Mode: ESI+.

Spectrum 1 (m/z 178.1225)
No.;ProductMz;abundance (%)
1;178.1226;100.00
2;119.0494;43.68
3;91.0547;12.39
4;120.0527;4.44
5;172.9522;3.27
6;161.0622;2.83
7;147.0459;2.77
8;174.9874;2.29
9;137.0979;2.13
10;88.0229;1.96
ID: Ion formula C11H16NO+; adduct and structure open. Elutes at 123 s.
Assigned peaks: 178.1226 = C11H16NO+ (precursor); 119.0494 = C8H7O+; 91.0547 = C7H7+

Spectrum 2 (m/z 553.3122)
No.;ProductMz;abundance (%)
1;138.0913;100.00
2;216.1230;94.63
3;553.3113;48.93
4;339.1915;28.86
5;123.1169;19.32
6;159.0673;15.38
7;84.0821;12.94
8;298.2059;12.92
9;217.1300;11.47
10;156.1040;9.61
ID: No annotation. Elutes at 179 s.

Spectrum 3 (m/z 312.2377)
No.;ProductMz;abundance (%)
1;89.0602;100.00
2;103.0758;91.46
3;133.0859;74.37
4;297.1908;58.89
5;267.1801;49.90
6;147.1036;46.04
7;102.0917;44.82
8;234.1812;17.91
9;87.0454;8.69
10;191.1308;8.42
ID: Ion formula C14H34NO6+; adduct and structure open. Elutes at 122 s.
Assigned peaks: 267.1801 = C12H27O6+; 133.0859 = C6H13O3+; 103.0758 = C5H11O2+; 89.0602 = C4H9O2+

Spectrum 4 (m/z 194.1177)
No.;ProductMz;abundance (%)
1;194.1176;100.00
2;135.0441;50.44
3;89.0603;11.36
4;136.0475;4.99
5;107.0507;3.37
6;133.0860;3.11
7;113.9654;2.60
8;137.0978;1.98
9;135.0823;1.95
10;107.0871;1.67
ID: Ion formula C11H16NO2+; adduct and structure open. Elutes at 167 s.
Assigned peaks: 194.1176 = C11H16NO2+ (precursor); 135.0441 = C8H7O2+

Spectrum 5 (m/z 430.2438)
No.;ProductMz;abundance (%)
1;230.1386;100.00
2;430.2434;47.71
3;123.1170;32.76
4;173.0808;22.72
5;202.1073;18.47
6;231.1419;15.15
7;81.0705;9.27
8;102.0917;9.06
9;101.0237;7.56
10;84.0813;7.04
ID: Likely formula C21H35NO8 ([M+H]+, ion C21H36NO8+). Elutes at 152 s.
Possible structures for C21H35NO8 [M+H]+ (probability): CCOC(=O)CCC(=O)OCCN1C(C)(C)CC(OC(=O)CCC(=O)O)CC1(C)C (in silico), p=0.20; not listed, p=0.80
Assigned peaks: 430.2434 = C21H36NO8+ (precursor); 230.1386 = C11H20NO4+; 202.1073 = C9H16NO4+; 173.0808 = C8H13O4+; 102.0917 = C5H12NO+; 101.0237 = C4H5O3+; 84.0813 = C5H10N+; 81.0705 = C6H9+

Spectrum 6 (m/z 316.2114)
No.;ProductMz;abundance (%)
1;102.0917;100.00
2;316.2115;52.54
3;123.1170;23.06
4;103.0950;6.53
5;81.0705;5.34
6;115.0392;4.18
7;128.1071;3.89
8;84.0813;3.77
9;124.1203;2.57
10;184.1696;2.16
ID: Likely formula C16H29NO5 ([M+H]+, ion C16H30NO5+). Class: Fatty Acyls. Elutes at 114 s.
Possible structures for C16H29NO5 [M+H]+ (probability): COC(=O)CCC(=O)OCCN1C(C)(C)CC(O)CC1(C)C, p=0.11; CC1(C)CC(OC(=O)CCCC(=O)O)CC(C)(C)N1CCO (in silico), p=0.03; COC(=O)CCC(=O)OC1CC(C)(C)N(CCO)C(C)(C)C1 (in silico), p=0.03; not listed, p=0.83
Assigned peaks: 316.2115 = C16H30NO5+ (precursor); 115.0392 = C5H7O3+; 102.0917 = C5H12NO+; 81.0705 = C6H9+

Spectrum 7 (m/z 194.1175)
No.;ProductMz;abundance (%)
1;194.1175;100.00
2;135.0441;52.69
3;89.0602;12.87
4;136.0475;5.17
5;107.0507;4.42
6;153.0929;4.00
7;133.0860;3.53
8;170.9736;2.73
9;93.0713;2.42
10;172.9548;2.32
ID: Ion formula C11H16NO2+; adduct and structure open. Elutes at 120 s.
Assigned peaks: 194.1175 = C11H16NO2+ (precursor); 135.0441 = C8H7O2+

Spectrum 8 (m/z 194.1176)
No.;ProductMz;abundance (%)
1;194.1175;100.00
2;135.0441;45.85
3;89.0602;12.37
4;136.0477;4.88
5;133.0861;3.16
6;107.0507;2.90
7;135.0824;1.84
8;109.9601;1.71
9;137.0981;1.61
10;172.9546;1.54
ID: Ion formula C11H16NO2+; adduct and structure open. Elutes at 143 s.
Assigned peaks: 194.1175 = C11H16NO2+ (precursor); 135.0441 = C8H7O2+

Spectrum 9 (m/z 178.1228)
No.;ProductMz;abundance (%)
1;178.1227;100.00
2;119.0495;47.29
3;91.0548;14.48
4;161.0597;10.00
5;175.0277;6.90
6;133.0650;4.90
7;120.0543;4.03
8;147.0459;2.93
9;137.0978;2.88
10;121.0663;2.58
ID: Ion formula C11H16NO+; adduct and structure open. Elutes at 171 s.
Assigned peaks: 178.1227 = C11H16NO+ (precursor); 133.0650 = C9H9O+; 119.0495 = C8H7O+; 91.0548 = C7H7+

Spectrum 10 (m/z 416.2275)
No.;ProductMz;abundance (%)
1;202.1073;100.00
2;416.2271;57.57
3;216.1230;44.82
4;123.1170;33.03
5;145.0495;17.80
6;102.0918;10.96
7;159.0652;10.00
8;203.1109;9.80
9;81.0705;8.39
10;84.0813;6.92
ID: Likely formula C20H33NO8 ([M+H]+, ion C20H34NO8+). Elutes at 138 s.
Assigned peaks: 416.2271 = C20H34NO8+ (precursor); 216.1230 = C10H18NO4+; 202.1073 = C9H16NO4+; 159.0652 = C7H11O4+; 145.0495 = C6H9O4+; 102.0918 = C5H12NO+; 84.0813 = C5H10N+; 81.0705 = C6H9+

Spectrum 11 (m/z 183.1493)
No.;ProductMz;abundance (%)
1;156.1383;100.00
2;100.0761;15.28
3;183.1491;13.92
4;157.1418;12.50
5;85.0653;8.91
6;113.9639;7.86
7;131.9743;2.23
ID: Likely formula C10H18N2O ([M+H]+, ion C10H19N2O+). Elutes at 176 s.
Assigned peaks: 183.1491 = C10H19N2O+ (precursor); 156.1383 = C9H18NO+; 100.0761 = C5H10NO+; 85.0653 = C5H9O+

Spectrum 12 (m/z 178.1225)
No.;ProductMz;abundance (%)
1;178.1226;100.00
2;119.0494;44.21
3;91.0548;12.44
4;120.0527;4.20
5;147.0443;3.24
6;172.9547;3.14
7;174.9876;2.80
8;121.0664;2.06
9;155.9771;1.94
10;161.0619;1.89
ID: Ion formula C11H16NO+; adduct and structure open. Elutes at 111 s.
Assigned peaks: 178.1226 = C11H16NO+ (precursor); 119.0494 = C8H7O+; 91.0548 = C7H7+

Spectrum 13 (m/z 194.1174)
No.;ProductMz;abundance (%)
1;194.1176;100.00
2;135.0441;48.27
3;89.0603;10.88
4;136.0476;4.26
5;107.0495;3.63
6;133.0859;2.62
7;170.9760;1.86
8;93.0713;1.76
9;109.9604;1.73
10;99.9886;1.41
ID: Ion formula C11H16NO2+; adduct and structure open. Elutes at 137 s.
Assigned peaks: 194.1176 = C11H16NO2+ (precursor); 135.0441 = C8H7O2+; 107.0495 = C7H7O+

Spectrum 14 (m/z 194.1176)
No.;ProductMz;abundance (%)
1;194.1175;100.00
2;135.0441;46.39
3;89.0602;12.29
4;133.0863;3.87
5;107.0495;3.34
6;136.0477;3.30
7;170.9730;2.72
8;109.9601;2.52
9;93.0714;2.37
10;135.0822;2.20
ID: Ion formula C11H16NO2+; adduct and structure open. Elutes at 127 s.
Assigned peaks: 194.1175 = C11H16NO2+ (precursor); 135.0441 = C8H7O2+; 107.0495 = C7H7O+

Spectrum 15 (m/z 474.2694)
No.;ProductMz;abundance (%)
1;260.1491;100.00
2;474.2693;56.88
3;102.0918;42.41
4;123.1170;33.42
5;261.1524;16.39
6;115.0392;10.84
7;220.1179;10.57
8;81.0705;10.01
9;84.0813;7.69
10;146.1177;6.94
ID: Likely formula C23H39NO9 ([M+H]+, ion C23H40NO9+). Class: Carboxylic acids and derivatives. Elutes at 176 s.
Possible structures for C23H39NO9 [M+H]+ (probability): COC(=O)CCC(=O)OCCOCCN1C(C)(C)CC(OC(=O)CCC(=O)OC)CC1(C)C (in silico), p=0.22; not listed, p=0.78
Assigned peaks: 474.2693 = C23H40NO9+ (precursor); 260.1491 = C12H22NO5+; 220.1179 = C9H18NO5+; 146.1177 = C7H16NO2+; 115.0392 = C5H7O3+; 102.0918 = C5H12NO+; 84.0813 = C5H10N+; 81.0705 = C6H9+

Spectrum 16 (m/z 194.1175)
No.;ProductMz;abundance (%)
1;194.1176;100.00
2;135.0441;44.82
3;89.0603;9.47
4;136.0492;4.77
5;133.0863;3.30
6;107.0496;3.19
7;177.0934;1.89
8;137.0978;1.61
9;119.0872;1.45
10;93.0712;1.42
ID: Ion formula C11H16NO2+; adduct and structure open. Elutes at 149 s.
Assigned peaks: 194.1176 = C11H16NO2+ (precursor); 135.0441 = C8H7O2+; 107.0496 = C7H7O+

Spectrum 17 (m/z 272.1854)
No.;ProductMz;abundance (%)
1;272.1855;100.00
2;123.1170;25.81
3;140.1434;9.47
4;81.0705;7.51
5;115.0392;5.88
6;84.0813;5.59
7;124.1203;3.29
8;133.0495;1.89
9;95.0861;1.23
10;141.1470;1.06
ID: Ion formula C14H26NO4+; adduct and structure open. Elutes at 110 s.
Assigned peaks: 272.1855 = C14H26NO4+ (precursor); 140.1434 = C9H18N+; 133.0495 = C5H9O4+; 115.0392 = C5H7O3+; 95.0861 = C7H11+; 84.0813 = C5H10N+; 81.0705 = C6H9+

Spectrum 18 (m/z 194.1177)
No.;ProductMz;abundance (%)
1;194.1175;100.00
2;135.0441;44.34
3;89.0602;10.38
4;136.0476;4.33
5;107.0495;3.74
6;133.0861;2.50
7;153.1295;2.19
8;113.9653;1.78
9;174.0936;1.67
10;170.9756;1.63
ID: Ion formula C11H16NO2+; adduct and structure open. Elutes at 173 s.
Assigned peaks: 194.1175 = C11H16NO2+ (precursor); 135.0441 = C8H7O2+; 107.0495 = C7H7O+

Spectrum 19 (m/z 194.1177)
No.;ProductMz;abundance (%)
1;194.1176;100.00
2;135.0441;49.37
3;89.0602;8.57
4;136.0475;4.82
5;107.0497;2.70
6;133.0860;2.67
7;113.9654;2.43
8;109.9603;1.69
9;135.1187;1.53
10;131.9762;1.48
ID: Ion formula C11H16NO2+; adduct and structure open. Elutes at 190 s.
Assigned peaks: 194.1176 = C11H16NO2+ (precursor); 135.0441 = C8H7O2+; 107.0497 = C7H7O+

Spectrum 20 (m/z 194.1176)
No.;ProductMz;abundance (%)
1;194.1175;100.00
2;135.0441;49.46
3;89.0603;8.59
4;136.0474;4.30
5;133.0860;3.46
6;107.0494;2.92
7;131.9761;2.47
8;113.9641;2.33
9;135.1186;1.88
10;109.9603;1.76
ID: Ion formula C11H16NO2+; adduct and structure open. Elutes at 184 s.
Assigned peaks: 194.1175 = C11H16NO2+ (precursor); 135.0441 = C8H7O2+; 107.0494 = C7H7O+

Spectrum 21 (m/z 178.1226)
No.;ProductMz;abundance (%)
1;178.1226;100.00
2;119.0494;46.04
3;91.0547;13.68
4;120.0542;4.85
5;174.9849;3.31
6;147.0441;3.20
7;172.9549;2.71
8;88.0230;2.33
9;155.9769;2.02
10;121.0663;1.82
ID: Ion formula C11H16NO+; adduct and structure open. Elutes at 117 s.
Assigned peaks: 178.1226 = C11H16NO+ (precursor); 119.0494 = C8H7O+; 91.0547 = C7H7+

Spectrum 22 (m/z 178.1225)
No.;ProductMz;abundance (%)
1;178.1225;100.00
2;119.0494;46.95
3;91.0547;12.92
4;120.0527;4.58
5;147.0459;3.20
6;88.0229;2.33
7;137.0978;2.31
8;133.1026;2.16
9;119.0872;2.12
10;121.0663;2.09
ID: Ion formula C11H16NO+; adduct and structure open. Elutes at 184 s.
Assigned peaks: 178.1225 = C11H16NO+ (precursor); 119.0494 = C8H7O+; 91.0547 = C7H7+

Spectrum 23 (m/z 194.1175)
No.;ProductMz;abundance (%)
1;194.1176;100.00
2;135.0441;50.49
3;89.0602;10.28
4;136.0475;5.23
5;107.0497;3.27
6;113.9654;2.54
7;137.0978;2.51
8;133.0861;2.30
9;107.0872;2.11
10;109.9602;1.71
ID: Ion formula C11H16NO2+; adduct and structure open. Elutes at 178 s.
Assigned peaks: 194.1176 = C11H16NO2+ (precursor); 135.0441 = C8H7O2+; 107.0497 = C7H7O+

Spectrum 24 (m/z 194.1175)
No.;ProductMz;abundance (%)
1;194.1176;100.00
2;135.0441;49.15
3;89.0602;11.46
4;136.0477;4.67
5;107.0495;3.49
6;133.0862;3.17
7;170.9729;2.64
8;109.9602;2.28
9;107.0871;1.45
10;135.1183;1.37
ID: Ion formula C11H16NO2+; adduct and structure open. Elutes at 155 s.
Assigned peaks: 194.1176 = C11H16NO2+ (precursor); 135.0441 = C8H7O2+; 107.0495 = C7H7O+

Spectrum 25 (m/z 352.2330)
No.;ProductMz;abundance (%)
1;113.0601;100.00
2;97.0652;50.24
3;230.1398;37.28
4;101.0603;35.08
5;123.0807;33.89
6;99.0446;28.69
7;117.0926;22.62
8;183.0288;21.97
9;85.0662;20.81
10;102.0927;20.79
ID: Likely formula C16H30O7 ([M+NH4]+, ion C16H34NO7+). Elutes at 169 s.
Assigned peaks: 123.0807 = C8H11O+; 113.0601 = C6H9O2+; 101.0603 = C5H9O2+; 99.0446 = C5H7O2+; 97.0652 = C6H9O+

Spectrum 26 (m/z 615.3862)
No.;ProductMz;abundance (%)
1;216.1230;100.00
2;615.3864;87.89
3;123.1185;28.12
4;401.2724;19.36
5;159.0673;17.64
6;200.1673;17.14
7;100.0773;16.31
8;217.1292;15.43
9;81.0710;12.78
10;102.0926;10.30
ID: Unassigned. Elutes at 189 s.

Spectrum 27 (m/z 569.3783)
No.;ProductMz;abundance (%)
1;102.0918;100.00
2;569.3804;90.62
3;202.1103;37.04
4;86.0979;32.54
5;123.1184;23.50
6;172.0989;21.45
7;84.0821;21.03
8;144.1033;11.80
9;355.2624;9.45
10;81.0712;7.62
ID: Unknown. Elutes at 123 s.

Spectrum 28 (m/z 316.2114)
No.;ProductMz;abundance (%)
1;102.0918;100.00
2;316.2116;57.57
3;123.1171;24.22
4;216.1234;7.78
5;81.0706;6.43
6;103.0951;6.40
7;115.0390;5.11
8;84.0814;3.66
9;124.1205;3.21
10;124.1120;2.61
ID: Likely formula C16H29NO5 ([M+H]+, ion C16H30NO5+). Class: Fatty Acyls. Elutes at 150 s.
Possible structures for C16H29NO5 [M+H]+ (probability): COC(=O)CCC(=O)OCCN1C(C)(C)CC(O)CC1(C)C, p=0.11; CC1(C)CC(OC(=O)CCCC(=O)O)CC(C)(C)N1CCO (in silico), p=0.03; COC(=O)CCC(=O)OC1CC(C)(C)N(CCO)C(C)(C)C1 (in silico), p=0.03; not listed, p=0.83
Assigned peaks: 316.2116 = C16H30NO5+ (precursor); 216.1234 = C10H18NO4+; 115.0390 = C5H7O3+; 102.0918 = C5H12NO+; 81.0706 = C6H9+

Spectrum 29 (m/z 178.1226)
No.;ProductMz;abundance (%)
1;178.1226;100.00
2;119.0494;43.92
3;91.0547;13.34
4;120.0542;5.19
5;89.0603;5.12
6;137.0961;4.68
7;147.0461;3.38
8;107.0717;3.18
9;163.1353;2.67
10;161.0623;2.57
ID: Ion formula C11H16NO+; adduct and structure open. Elutes at 153 s.
Assigned peaks: 178.1226 = C11H16NO+ (precursor); 137.0961 = C9H13O+; 119.0494 = C8H7O+; 91.0547 = C7H7+

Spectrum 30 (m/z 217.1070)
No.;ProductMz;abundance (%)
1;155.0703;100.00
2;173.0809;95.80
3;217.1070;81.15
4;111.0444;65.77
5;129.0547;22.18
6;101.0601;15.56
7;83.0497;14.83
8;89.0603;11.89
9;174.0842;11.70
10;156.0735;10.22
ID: Ion formula C10H17O5+; adduct and structure open. Elutes at 142 s.
Assigned peaks: 217.1070 = C10H17O5+ (precursor); 173.0809 = C8H13O4+; 155.0703 = C8H11O3+; 129.0547 = C6H9O3+; 111.0444 = C6H7O2+; 101.0601 = C5H9O2+; 89.0603 = C4H9O2+; 83.0497 = C5H7O+

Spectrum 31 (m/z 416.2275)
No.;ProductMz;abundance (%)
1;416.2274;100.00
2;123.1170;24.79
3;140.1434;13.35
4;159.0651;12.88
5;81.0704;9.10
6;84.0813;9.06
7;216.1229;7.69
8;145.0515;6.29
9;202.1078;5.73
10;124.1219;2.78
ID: Likely formula C20H33NO8 ([M+H]+, ion C20H34NO8+). Elutes at 158 s.
Possible structures for C20H33NO8 [M+H]+ (probability): COC(=O)CCC(=O)OCCN1C(C)(C)CC(OC(=O)CCC(=O)O)CC1(C)C (in silico), p=0.18; not listed, p=0.82
Assigned peaks: 416.2274 = C20H34NO8+ (precursor); 216.1229 = C10H18NO4+; 202.1078 = C9H16NO4+; 159.0651 = C7H11O4+; 140.1434 = C9H18N+; 84.0813 = C5H10N+; 81.0704 = C6H9+

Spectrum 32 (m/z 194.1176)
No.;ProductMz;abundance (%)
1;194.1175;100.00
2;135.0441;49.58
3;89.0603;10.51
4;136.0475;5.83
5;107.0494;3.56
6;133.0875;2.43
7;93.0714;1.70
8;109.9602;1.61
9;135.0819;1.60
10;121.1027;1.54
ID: Ion formula C11H16NO2+; adduct and structure open. Elutes at 160 s.
Assigned peaks: 194.1175 = C11H16NO2+ (precursor); 135.0441 = C8H7O2+; 107.0494 = C7H7O+

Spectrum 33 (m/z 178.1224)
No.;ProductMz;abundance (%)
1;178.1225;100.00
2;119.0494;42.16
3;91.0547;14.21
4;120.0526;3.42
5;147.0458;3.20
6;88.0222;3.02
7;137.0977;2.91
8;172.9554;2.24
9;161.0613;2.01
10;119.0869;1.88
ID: Ion formula C11H16NO+; adduct and structure open. Elutes at 177 s.
Assigned peaks: 178.1225 = C11H16NO+ (precursor); 119.0869 = C9H11+; 119.0494 = C8H7O+; 91.0547 = C7H7+

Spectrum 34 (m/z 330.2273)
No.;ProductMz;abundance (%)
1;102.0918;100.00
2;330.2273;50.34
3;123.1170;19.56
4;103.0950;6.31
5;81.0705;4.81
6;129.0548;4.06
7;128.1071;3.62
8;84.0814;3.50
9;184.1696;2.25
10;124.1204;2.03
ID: Likely formula C17H31NO5 ([M+H]+, ion C17H32NO5+). Class: Fatty Acyls. Elutes at 136 s.
Possible structures for C17H31NO5 [M+H]+ (probability): CCOC(=O)CCC(=O)OC1CC(C)(C)N(CCO)C(C)(C)C1 (in silico), p=0.20; CCOC(=O)CCC(=O)OC(C)N1C(C)(C)CC(O)CC1(C)C, p=0.03; not listed, p=0.77
Assigned peaks: 330.2273 = C17H32NO5+ (precursor); 129.0548 = C6H9O3+; 102.0918 = C5H12NO+; 81.0705 = C6H9+

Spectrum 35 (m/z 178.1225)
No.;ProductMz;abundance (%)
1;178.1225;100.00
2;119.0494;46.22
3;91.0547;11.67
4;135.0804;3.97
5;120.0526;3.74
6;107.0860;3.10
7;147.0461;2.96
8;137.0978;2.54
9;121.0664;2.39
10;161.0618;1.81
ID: Ion formula C11H16NO+; adduct and structure open. Elutes at 159 s.
Assigned peaks: 178.1225 = C11H16NO+ (precursor); 135.0804 = C9H11O+; 119.0494 = C8H7O+; 107.0860 = C8H11+; 91.0547 = C7H7+

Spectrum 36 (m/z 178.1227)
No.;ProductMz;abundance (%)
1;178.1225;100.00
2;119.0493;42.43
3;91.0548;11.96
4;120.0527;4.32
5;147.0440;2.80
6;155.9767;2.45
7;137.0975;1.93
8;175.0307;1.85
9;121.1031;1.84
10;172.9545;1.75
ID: Ion formula C11H16NO+; adduct and structure open. Elutes at 190 s.
Assigned peaks: 178.1225 = C11H16NO+ (precursor); 119.0493 = C8H7O+; 91.0548 = C7H7+

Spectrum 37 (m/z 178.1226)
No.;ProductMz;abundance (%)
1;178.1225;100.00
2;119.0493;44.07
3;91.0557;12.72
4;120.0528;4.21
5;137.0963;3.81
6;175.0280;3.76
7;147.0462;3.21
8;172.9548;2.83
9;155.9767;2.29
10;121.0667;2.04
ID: Ion formula C11H16NO+; adduct and structure open. Elutes at 165 s.
Assigned peaks: 178.1225 = C11H16NO+ (precursor); 137.0963 = C9H13O+; 119.0493 = C8H7O+

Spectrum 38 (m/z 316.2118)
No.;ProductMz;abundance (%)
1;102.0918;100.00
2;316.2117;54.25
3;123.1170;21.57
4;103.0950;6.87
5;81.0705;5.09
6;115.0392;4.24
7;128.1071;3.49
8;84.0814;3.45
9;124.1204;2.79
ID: Ion formula C16H30NO5+; adduct and structure open. Class: Fatty Acyls. Elutes at 108 s.
Assigned peaks: 316.2117 = C16H30NO5+ (precursor); 115.0392 = C5H7O3+; 102.0918 = C5H12NO+; 81.0705 = C6H9+

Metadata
Listed for the study as a whole: Homo sapiens, environmental samples
Instrument: Orbitrap (Q-Exactive)
Preparation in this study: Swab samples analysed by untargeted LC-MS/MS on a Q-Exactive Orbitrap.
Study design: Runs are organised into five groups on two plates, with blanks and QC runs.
Material: swab
Accession: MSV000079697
